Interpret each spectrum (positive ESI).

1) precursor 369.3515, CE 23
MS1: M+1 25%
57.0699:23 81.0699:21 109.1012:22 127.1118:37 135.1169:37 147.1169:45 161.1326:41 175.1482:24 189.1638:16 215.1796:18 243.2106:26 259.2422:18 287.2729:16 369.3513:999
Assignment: Peaks explained: 161.1326 C12H17+, 147.1169 C11H15+. The ion is C27H45+. Possibly formed in the source. Estimated probability 1.00. It comes off at 12.3 min.

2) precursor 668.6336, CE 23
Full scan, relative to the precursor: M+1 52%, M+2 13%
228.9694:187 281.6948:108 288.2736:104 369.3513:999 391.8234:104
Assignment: Fragments are those of a cholesteryl ester. Mass fits CE 18:1, C45H78O2, as [M+NH4]+. The chain is known only by its carbons and double bonds. It comes off at 12.3 min.

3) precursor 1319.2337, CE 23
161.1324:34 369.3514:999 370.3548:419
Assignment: Lipid CE 18:1 (C45H78O2, [2M+NH4]+); chains and positions are not fixed. This ion alone may not settle the call. Estimated probability 0.93. It comes off at 12.3 min.

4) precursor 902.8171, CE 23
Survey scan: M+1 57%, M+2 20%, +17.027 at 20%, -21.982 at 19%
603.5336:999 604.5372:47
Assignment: Level 3: TG 54:3 | C57H104O6 | [M+NH4]+. It comes off at 12.3 min.

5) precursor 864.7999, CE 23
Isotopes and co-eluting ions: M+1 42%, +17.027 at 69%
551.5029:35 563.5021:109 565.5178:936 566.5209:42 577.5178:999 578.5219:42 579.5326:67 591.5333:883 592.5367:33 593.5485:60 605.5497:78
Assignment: Fragment formulas: 605.5497 C39H73O4+, 591.5333 C38H71O4+, 579.5326 C37H71O4+, 577.5178 C37H69O4+, 565.5178 C36H69O4+, 563.5021 C36H67O4+. triacylglycerol; TG 51:1; C54H102O6; [M+NH4]+. It comes off at 12.4 min.

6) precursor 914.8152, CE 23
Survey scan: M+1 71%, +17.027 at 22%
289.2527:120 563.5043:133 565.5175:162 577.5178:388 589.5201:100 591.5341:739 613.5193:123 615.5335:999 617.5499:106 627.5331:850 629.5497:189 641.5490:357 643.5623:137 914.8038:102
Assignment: Main product ions: 627.5331 C41H71O4+, 615.5335 C40H71O4+, 591.5341 C38H71O4+. Lipid: TG 55:4 (C58H104O6, [M+NH4]+). It comes off at 12.4 min.

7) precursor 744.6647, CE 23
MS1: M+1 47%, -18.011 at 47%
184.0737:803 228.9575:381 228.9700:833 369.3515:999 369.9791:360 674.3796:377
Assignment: [M+NH4]+ of CE 24:5, C51H82O2 (rule-based lipid annotation). The chain is known only by its carbons and double bonds. It comes off at 12.4 min.

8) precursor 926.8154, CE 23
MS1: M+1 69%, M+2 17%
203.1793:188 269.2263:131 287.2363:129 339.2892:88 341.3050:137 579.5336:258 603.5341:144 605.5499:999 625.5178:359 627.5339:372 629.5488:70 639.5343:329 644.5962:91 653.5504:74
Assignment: Assigned ions: 639.5343 C42H71O4+, 627.5339 C41H71O4+, 625.5178 C41H69O4+, 605.5499 C39H73O4+, 579.5336 C37H71O4+, 203.1793 C15H23+. [M+NH4]+ of TG 56:5, C59H104O6 (rule-based lipid annotation). Only the total of carbons and double bonds is known. It comes off at 12.4 min.

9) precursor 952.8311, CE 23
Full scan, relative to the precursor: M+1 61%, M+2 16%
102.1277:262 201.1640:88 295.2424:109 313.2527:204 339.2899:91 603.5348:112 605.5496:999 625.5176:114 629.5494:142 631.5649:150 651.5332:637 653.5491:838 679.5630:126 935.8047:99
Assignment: Fragment formulas: 653.5491 C43H73O4+, 605.5496 C39H73O4+. The ion is C61H110NO6+. Likely class: Glycerolipids. Estimated probability 1.00. It comes off at 12.4 min.

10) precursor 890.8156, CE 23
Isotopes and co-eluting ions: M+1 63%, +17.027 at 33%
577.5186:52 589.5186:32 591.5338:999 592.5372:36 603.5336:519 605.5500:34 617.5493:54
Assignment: Assigned ions: 617.5493 C40H73O4+, 603.5336 C39H71O4+, 591.5338 C38H71O4+, 577.5186 C37H69O4+. Lipid: TG 53:2 (C56H104O6, [M+NH4]+). Only the total of carbons and double bonds is known. It comes off at 12.5 min.

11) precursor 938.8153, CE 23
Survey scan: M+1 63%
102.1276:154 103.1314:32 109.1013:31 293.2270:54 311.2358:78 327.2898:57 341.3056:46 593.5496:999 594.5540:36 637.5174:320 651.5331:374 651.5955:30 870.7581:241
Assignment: Fragments: 651.5331 C43H71O4+, 593.5496 C38H73O4+. The ion is C60H108NO6+. Likely class: Glycerolipids. Estimated probability 0.98. It comes off at 12.5 min.

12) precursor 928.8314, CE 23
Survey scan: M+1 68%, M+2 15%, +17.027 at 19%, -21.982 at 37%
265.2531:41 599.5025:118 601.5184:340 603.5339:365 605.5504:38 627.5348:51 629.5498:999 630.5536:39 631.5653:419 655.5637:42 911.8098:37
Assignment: Peaks explained: 631.5653 C41H75O4+, 629.5498 C41H73O4+, 627.5348 C41H71O4+, 603.5339 C39H71O4+, 601.5184 C39H69O4+, 599.5025 C39H67O4+. Lipid: TG 56:4 (C59H106O6, [M+NH4]+). It comes off at 12.5 min.

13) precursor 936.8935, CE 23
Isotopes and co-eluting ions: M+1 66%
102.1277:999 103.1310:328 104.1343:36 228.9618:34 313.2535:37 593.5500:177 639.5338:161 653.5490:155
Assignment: The ion is C59H118NO6+. Likely class: Glycerolipids. Estimated probability 0.95. It comes off at 12.6 min.

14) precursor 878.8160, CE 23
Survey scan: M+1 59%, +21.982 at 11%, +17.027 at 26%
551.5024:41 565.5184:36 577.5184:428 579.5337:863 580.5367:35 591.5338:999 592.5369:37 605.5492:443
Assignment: Fragments: 605.5492 C39H73O4+, 591.5338 C38H71O4+, 579.5337 C37H71O4+. triacylglycerol; TG 52:1; C55H104O6; [M+NH4]+. Sum composition; the individual chains are not resolved. It comes off at 12.6 min.

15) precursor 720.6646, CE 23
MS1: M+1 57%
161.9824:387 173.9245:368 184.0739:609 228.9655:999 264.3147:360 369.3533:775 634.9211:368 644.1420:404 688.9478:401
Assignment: Lipid: CE 22:3 (C49H82O2, [M+NH4]+). Double-bond position and branching are not determined. It comes off at 12.6 min.

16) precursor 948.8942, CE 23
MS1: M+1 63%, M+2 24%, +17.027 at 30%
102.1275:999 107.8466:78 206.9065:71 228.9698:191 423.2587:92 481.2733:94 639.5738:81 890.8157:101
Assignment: The ion is C60H118NO6+. Estimated probability 0.96. It comes off at 12.6 min.

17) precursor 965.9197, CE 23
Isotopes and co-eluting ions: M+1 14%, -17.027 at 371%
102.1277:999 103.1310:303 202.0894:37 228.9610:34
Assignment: The ion is C60H121N2O6+. This ion alone may not settle the call. Estimated probability 0.94. It comes off at 12.7 min.

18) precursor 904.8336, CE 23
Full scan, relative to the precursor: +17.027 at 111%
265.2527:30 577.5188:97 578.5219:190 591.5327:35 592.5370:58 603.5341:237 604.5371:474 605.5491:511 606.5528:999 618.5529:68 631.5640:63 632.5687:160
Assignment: Fragments: 605.5491 C39H73O4+, 603.5341 C39H71O4+, 577.5188 C37H69O4+. triacylglycerol; TG 54:2; C57H106O6; [M+NH4]+. Sum composition; the individual chains are not resolved. It comes off at 12.7 min.

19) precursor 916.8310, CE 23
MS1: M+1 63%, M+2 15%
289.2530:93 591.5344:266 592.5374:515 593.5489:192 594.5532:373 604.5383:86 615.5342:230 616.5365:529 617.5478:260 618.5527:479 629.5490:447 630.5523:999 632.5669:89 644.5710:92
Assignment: Fragments: 629.5490 C41H73O4+, 615.5342 C40H71O4+, 593.5489 C38H73O4+, 591.5344 C38H71O4+, 289.2530 C20H33O+. triacylglycerol; TG 55:3; C58H106O6; [M+NH4]+. It comes off at 12.7 min.

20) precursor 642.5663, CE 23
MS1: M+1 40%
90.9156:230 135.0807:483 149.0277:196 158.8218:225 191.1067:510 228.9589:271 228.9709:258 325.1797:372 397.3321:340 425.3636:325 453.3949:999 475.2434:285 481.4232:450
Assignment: Assigned ions: 453.3949 C28H53O4+, 191.1067 C12H15O2+. Best ion formula, uncertain: C38H76NO6+. It comes off at 12.7 min.

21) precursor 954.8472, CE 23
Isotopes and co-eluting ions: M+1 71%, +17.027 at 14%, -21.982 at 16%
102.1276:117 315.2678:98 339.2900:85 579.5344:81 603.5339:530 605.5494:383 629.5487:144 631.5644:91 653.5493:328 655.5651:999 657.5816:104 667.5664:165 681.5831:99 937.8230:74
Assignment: Main product ions: 655.5651 C43H75O4+, 605.5494 C39H73O4+, 603.5339 C39H71O4+. The ion is C61H112NO6+. Likely class: Glycerolipids. Estimated probability 0.99. It comes off at 12.7 min.

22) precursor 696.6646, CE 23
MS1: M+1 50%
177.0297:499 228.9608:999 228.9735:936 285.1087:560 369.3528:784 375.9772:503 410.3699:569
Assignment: cholesteryl ester; CE 20:1; C47H82O2; [M+NH4]+. The chain is known only by its carbons and double bonds. It comes off at 12.8 min.

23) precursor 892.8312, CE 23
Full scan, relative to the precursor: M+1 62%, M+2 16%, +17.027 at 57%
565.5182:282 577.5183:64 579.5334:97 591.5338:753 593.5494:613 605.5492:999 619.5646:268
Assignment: Main product ions: 605.5492 C39H73O4+, 593.5494 C38H73O4+, 591.5338 C38H71O4+, 565.5182 C36H69O4+. [M+NH4]+ of TG 53:1, C56H106O6 (rule-based lipid annotation). It comes off at 12.8 min.

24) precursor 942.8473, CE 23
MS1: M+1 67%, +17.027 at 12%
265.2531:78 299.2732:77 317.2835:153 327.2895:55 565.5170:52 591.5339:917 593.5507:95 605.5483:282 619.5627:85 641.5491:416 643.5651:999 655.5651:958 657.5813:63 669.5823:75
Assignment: Peaks explained: 655.5651 C43H75O4+, 643.5651 C42H75O4+. Lipid: TG 57:4 (C60H108O6, [M+NH4]+). Only the total of carbons and double bonds is known. It comes off at 12.8 min.

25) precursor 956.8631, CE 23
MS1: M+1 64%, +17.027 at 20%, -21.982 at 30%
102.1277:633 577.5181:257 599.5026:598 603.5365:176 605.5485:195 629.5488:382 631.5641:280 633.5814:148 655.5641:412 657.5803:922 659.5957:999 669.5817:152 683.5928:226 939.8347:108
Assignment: The ion is C61H114NO6+. Likely class: Glycerolipids. Estimated probability 0.99. It comes off at 12.9 min.

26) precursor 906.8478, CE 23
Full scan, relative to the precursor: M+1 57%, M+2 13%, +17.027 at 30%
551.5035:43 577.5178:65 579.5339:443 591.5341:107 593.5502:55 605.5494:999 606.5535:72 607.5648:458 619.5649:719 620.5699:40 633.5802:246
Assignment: Main product ions: 633.5802 C41H77O4+, 619.5649 C40H75O4+, 607.5648 C39H75O4+, 605.5494 C39H73O4+, 591.5341 C38H71O4+, 579.5339 C37H71O4+. Level 3: TG 54:1 | C57H108O6 | [M+NH4]+. It comes off at 13.0 min.

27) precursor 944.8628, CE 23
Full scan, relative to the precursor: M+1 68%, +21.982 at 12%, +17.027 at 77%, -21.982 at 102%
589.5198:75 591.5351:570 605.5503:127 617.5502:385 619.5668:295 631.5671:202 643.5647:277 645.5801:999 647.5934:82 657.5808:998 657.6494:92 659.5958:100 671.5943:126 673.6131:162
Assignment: Fragment formulas: 657.5808 C43H77O4+, 645.5801 C42H77O4+, 591.5351 C38H71O4+. [M+NH4]+ of TG 57:3, C60H110O6 (rule-based lipid annotation). Sum composition; the individual chains are not resolved. It comes off at 13.0 min.

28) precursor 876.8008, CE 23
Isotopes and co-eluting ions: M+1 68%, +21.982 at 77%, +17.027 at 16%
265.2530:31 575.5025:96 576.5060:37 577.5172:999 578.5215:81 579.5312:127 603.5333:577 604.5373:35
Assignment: Main product ions: 603.5333 C39H71O4+, 577.5172 C37H69O4+. Level 3: TG 52:2 | C55H102O6 | [M+NH4]+. Sum composition; the individual chains are not resolved. It comes off at 13.1 min.

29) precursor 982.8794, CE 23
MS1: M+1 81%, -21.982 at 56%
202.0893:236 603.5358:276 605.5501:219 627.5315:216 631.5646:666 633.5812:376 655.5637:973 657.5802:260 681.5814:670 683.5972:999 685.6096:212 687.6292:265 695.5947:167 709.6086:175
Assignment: Fragments: 683.5972 C45H79O4+, 681.5814 C45H77O4+, 655.5637 C43H75O4+, 631.5646 C41H75O4+. [M+NH4]+ of TG 60:5, C63H112O6 (rule-based lipid annotation). It comes off at 13.1 min.

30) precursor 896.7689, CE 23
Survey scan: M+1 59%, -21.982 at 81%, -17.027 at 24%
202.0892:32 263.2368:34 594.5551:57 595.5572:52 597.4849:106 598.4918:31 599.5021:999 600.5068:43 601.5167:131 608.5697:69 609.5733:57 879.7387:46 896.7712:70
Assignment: triacylglycerol; TG 54:6; C57H98O6; [M+NH4]+. Sum composition; the individual chains are not resolved. It comes off at 13.1 min.

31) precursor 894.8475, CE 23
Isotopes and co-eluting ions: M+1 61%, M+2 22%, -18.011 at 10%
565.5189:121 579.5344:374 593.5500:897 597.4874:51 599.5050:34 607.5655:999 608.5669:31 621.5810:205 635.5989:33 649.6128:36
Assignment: Peaks explained: 621.5810 C40H77O4+, 607.5655 C39H75O4+, 593.5500 C38H73O4+, 579.5344 C37H71O4+, 565.5189 C36H69O4+. Lipid: TG 53:0 (C56H108O6, [M+NH4]+). It comes off at 13.1 min.

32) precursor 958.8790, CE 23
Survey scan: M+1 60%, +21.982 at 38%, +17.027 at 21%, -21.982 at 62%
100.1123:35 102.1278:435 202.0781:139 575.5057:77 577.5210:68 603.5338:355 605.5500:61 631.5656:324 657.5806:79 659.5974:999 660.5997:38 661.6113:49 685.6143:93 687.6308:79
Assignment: Peaks explained: 685.6143 C45H81O4+, 659.5974 C43H79O4+, 631.5656 C41H75O4+, 603.5338 C39H71O4+. The ion is C61H116NO6+. Likely class: Glycerolipids. Estimated probability 0.99. It comes off at 13.2 min.

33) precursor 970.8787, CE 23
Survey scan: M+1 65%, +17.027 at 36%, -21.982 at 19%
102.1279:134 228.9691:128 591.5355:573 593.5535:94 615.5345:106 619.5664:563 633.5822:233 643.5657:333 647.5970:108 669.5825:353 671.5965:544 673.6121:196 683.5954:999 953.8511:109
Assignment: Main product ions: 683.5954 C45H79O4+, 671.5965 C44H79O4+, 619.5664 C40H75O4+, 591.5355 C38H71O4+. The ion is C62H116NO6+. Likely class: Glycerolipids. Estimated probability 0.98. It comes off at 13.2 min.

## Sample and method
Sample origin: Homo sapiens
Mass spectrometer: Thermo Orbitrap Exploris 240
Strain: HFF-hTERT fibroblasts
Treatment: HCMV infection (TB40/E-GFP)
Material: cultured fibroblast cells
Time: 24 hours post infection
Sample: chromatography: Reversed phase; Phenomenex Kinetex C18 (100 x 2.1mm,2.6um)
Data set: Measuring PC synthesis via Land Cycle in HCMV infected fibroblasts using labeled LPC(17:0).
